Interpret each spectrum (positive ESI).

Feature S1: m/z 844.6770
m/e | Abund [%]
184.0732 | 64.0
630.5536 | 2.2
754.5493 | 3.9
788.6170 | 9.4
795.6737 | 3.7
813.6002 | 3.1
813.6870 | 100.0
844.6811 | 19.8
[M+H]+ of PC 40:1, C48H94NO8P (rule-based lipid annotation). RT = 455 s.
Fragment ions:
- 844.6811: C48H95NO8P+ (precursor)
- 788.6170: C44H87NO8P+
- 184.0732: C5H15NO4P+

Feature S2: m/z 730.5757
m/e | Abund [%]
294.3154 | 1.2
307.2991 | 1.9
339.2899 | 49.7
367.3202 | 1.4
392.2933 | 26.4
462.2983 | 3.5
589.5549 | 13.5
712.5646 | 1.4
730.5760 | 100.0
Composition C41H81NO7P+; not identified further. RT = 458 s.
Fragment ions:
- 730.5760: C41H81NO7P+ (precursor)
- 589.5549: C39H73O3+
- 462.2983: C23H45NO6P+
- 339.2899: C21H39O3+

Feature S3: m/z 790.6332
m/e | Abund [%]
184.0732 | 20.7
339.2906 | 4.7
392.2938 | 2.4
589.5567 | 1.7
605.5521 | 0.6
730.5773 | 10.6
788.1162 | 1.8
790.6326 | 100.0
phosphatidylcholine; PC 36:0; C44H88NO8P; [M+H]+. Only the total of carbons and double bonds is known. RT = 459 s.
Fragment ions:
- 790.6326: C44H89NO8P+ (precursor)
- 730.5773: C41H81NO7P+
- 589.5567: C39H73O3+
- 339.2906: C21H39O3+
- 184.0732: C5H15NO4P+

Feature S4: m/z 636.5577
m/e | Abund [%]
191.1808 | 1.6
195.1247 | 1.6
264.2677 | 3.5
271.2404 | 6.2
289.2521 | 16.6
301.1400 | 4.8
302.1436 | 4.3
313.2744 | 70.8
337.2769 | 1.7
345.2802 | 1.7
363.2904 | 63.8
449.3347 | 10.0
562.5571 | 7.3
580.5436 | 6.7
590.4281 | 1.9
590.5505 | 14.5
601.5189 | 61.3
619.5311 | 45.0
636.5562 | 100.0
Composition C39H74NO5+; not identified further. RT = 462 s.
Fragment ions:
- 636.5562: C39H74NO5+ (precursor)
- 619.5311: C39H71O5+
- 601.5189: C39H69O4+
- 590.5505: C38H72NO3+
- 562.5571: C37H72NO2+
- 363.2904: C23H39O3+
- 313.2744: C19H37O3+
- 289.2521: C20H33O+
- 264.2677: C18H34N+

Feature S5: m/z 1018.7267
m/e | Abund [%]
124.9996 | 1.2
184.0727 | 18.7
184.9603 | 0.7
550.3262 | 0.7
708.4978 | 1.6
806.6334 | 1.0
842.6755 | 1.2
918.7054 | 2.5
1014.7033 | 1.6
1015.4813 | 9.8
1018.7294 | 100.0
[M+H]+ of PC 54:12, C62H100NO8P. RT = 468 s.
Fragment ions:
- 1018.7294: C62H101NO8P+ (precursor)
- 184.0727: C5H15NO4P+
- 124.9996: C2H6O4P+

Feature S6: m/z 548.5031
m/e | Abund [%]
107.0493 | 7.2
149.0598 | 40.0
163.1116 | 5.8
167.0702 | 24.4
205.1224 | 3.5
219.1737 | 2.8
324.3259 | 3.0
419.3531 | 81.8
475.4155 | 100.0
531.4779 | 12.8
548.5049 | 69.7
Composition C35H66NO3+; not identified further. RT = 487 s.
Fragment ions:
- 548.5049: C35H66NO3+ (precursor)
- 531.4779: C35H63O3+
- 475.4155: C31H55O3+
- 419.3531: C27H47O3+
- 167.0702: C9H11O3+
- 163.1116: C11H15O+
- 149.0598: C9H9O2+
- 107.0493: C7H7O+

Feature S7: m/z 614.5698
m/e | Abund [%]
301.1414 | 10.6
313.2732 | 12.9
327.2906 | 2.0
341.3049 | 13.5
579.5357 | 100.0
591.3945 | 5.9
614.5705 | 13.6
Tentative composition C37H76NO5+. RT = 503 s.
Fragment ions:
- 614.5705: C37H76NO5+ (precursor)
- 579.5357: C37H71O4+
- 341.3049: C21H41O3+
- 313.2732: C19H37O3+

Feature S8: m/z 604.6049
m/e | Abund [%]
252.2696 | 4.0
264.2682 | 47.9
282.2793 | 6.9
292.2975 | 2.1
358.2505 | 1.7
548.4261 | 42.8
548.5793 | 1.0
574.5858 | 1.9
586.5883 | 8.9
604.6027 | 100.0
Precursor ion composition C40H78NO2+; no structure assigned. RT = 505 s.
Fragment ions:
- 604.6027: C40H78NO2+ (precursor)
- 282.2793: C18H36NO+
- 264.2682: C18H34N+
- 252.2696: C17H34N+

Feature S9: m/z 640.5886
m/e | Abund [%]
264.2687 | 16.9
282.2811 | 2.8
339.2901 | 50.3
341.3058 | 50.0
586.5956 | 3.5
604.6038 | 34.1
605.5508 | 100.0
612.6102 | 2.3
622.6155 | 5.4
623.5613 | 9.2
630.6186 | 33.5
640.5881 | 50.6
diacylglycerol; DG 18:0_18:1; C39H74O5; [M+NH4]+. Double-bond positions are not determined. RT = 505 s.
Fragment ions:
- 640.5881: C39H78NO5+ (precursor)
- 623.5613: C39H75O5+
- 605.5508: C39H73O4+
- 341.3058: C21H41O3+
- 339.2901: C21H39O3+
- 264.2687: C18H34N+

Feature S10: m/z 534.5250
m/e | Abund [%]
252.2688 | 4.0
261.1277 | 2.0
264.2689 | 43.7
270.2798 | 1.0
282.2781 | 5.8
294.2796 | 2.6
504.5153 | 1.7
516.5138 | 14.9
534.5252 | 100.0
Head-group and chain ions give ceramide: Cer 18:1;O2/17:0, C35H69NO3, [M+H-H2O]+. RT = 509 s.
Fragment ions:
- 534.5252: C35H68NO2+ (precursor)
- 516.5138: C35H66NO+
- 294.2796: C19H36NO+
- 282.2781: C18H36NO+
- 264.2689: C18H34N+
- 252.2688: C17H34N+

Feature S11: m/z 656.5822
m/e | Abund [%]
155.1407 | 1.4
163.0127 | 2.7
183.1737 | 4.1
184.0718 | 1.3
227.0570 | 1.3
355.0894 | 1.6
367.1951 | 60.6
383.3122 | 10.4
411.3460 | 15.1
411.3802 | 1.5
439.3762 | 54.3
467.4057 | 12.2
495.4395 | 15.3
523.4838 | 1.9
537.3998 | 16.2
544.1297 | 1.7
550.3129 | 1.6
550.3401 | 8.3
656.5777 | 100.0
Lipid: TG 36:0 (C39H74O6, [M+NH4]+). RT = 518 s.
Fragment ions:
- 656.5777: C39H78NO6+ (precursor)
- 495.4395: C31H59O4+
- 439.3762: C27H51O4+
- 411.3460: C25H47O4+
- 183.1737: C12H23O+

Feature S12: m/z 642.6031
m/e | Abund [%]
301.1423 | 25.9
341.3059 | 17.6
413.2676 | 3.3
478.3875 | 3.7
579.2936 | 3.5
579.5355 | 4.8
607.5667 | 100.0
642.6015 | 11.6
Ion C39H80NO5+, likely [M+NH4]+ of C39H76O5; structure open. RT = 530 s.
Fragment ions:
- 642.6015: C39H80NO5+ (precursor)
- 607.5667: C39H75O4+
- 579.5355: C37H71O4+
- 341.3059: C21H41O3+

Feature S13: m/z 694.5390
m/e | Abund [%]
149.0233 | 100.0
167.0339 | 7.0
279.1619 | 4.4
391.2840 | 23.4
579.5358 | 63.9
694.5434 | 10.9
Composition C37H77NO8P+; not identified further. RT = 581 s.
Fragment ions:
- 694.5434: C37H77NO8P+ (precursor)
- 167.0339: C8H7O4+
- 149.0233: C8H5O3+

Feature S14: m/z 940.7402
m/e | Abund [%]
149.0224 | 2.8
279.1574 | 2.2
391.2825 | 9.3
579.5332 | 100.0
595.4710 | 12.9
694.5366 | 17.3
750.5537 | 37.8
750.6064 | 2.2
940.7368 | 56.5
Tentative composition C61H98NO6+. RT = 581 s.
Fragment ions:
- 940.7368: C61H98NO6+ (precursor)
- 595.4710: C39H63O4+
- 579.5332: C37H71O4+
- 391.2825: C24H39O4+

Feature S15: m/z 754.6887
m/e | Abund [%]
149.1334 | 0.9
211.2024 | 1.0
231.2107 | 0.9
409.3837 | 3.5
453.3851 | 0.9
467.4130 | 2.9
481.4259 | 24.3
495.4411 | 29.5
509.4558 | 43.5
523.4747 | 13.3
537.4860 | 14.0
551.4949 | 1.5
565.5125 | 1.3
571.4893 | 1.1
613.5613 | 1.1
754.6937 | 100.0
Level 3: TG 43:0 | C46H88O6 | [M+NH4]+. RT = 590 s.
Fragment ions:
- 754.6937: C46H92NO6+ (precursor)
- 537.4860: C34H65O4+
- 523.4747: C33H63O4+
- 509.4558: C32H61O4+
- 495.4411: C31H59O4+
- 481.4259: C30H57O4+
- 409.3837: C30H49+

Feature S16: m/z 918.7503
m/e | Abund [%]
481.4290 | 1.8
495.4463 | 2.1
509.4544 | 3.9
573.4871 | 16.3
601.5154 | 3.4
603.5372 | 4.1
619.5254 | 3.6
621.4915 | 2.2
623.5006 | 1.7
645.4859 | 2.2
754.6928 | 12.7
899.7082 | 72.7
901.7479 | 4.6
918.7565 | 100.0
Level 3: TG 56:9 | C59H96O6 | [M+NH4]+. RT = 591 s.
Fragment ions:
- 918.7565: C59H100NO6+ (precursor)
- 754.6928: C46H92NO6+
- 603.5372: C39H71O4+
- 573.4871: C37H65O4+
- 509.4544: C32H61O4+

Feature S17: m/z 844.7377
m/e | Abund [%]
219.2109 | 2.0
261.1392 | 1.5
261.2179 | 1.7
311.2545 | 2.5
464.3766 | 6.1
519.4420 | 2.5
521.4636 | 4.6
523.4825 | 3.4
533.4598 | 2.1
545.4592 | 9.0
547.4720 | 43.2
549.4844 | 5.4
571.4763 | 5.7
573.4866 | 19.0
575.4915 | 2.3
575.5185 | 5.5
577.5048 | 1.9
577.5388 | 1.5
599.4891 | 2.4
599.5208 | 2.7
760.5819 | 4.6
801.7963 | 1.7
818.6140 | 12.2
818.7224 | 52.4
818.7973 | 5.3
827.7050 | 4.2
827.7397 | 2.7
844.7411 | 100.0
Composition C53H98NO6+; not identified further. RT = 596 s.
Fragment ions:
- 844.7411: C53H98NO6+ (precursor)
- 818.7224: C51H96NO6+
- 573.4866: C37H65O4+
- 547.4720: C35H63O4+
- 545.4592: C35H61O4+
- 519.4420: C33H59O4+

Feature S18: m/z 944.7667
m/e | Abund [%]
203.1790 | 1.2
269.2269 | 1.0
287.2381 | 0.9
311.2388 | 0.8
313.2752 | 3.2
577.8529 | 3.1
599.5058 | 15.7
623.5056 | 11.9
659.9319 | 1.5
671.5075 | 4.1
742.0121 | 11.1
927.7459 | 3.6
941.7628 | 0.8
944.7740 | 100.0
triacylglycerol; TG 58:10; C61H98O6; [M+NH4]+. Sum composition; the individual chains are not resolved. RT = 599 s.
Fragment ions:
- 944.7740: C61H102NO6+ (precursor)
- 927.7459: C61H99O6+
- 671.5075: C45H67O4+
- 623.5056: C41H67O4+
- 599.5058: C39H67O4+
- 313.2752: C19H37O3+
- 311.2388: C22H31O+
- 287.2381: C20H31O+
- 269.2269: C20H29+
- 203.1790: C15H23+

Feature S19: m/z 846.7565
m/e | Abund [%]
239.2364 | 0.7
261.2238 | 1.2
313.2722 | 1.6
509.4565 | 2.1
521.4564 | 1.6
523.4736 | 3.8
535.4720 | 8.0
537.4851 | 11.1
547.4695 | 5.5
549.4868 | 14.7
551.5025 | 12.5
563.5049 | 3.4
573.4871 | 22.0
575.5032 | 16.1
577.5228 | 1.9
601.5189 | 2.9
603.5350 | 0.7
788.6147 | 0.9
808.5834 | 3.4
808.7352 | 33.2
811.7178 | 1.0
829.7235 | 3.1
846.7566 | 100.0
Composition C53H100NO6+; not identified further. Likely class: Glycerolipids. RT = 611 s.
Fragment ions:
- 846.7566: C53H100NO6+ (precursor)
- 808.7352: C50H98NO6+
- 601.5189: C39H69O4+
- 575.5032: C37H67O4+
- 573.4871: C37H65O4+
- 563.5049: C36H67O4+
- 551.5025: C35H67O4+
- 549.4868: C35H65O4+
- 547.4695: C35H63O4+
- 535.4720: C34H63O4+
- 523.4736: C33H63O4+
- 521.4564: C33H61O4+
- 509.4565: C32H61O4+
- 313.2722: C19H37O3+

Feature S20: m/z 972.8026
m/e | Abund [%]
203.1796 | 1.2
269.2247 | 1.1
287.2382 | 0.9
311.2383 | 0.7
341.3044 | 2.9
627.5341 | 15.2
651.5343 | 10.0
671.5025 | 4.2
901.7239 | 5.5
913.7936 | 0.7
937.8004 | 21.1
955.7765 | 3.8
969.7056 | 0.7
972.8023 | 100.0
Level 3: TG 60:10 | C63H102O6 | [M+NH4]+. RT = 614 s.
Fragment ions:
- 972.8023: C63H106NO6+ (precursor)
- 955.7765: C63H103O6+
- 901.7239: C59H97O6+
- 671.5025: C45H67O4+
- 651.5343: C43H71O4+
- 627.5341: C41H71O4+
- 341.3044: C21H41O3+
- 287.2382: C20H31O+
- 203.1796: C15H23+

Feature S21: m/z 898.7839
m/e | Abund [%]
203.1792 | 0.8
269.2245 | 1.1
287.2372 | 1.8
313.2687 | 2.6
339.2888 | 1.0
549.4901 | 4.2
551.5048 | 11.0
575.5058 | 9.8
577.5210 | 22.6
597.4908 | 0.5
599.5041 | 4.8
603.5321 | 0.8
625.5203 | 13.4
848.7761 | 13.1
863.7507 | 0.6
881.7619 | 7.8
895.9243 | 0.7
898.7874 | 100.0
[M+NH4]+ of TG 54:5, C57H100O6 (rule-based lipid annotation). RT = 619 s.
Fragment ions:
- 898.7874: C57H104NO6+ (precursor)
- 881.7619: C57H101O6+
- 625.5203: C41H69O4+
- 599.5041: C39H67O4+
- 577.5210: C37H69O4+
- 575.5058: C37H67O4+
- 551.5048: C35H67O4+
- 549.4901: C35H65O4+
- 339.2888: C21H39O3+
- 287.2372: C20H31O+

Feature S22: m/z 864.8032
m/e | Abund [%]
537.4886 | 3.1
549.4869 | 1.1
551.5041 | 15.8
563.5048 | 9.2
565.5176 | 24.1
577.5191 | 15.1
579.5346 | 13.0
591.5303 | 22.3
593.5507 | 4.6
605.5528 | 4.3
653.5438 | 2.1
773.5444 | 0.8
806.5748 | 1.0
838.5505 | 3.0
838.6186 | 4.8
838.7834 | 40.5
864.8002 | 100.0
Composition C54H106NO6+; not identified further. Likely class: Glycerolipids. RT = 640 s.
Fragment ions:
- 864.8002: C54H106NO6+ (precursor)
- 838.7834: C52H104NO6+
- 605.5528: C39H73O4+
- 593.5507: C38H73O4+
- 579.5346: C37H71O4+
- 577.5191: C37H69O4+
- 565.5176: C36H69O4+
- 563.5048: C36H67O4+
- 551.5041: C35H67O4+
- 537.4886: C34H65O4+

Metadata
Sample origin: Mus musculus
Time: 1 year old
Genotype: wild type
Material: retinal tissue
Dataset: Metabolomics Workbench ST000682 - GNPS - Retinal tissue knockout to study efflux of cholesterol (AGCA1/G1 double KO - TY and LysM cre) - part II
Keywords: Metabolomics Workbench, ST000682, MS analysis
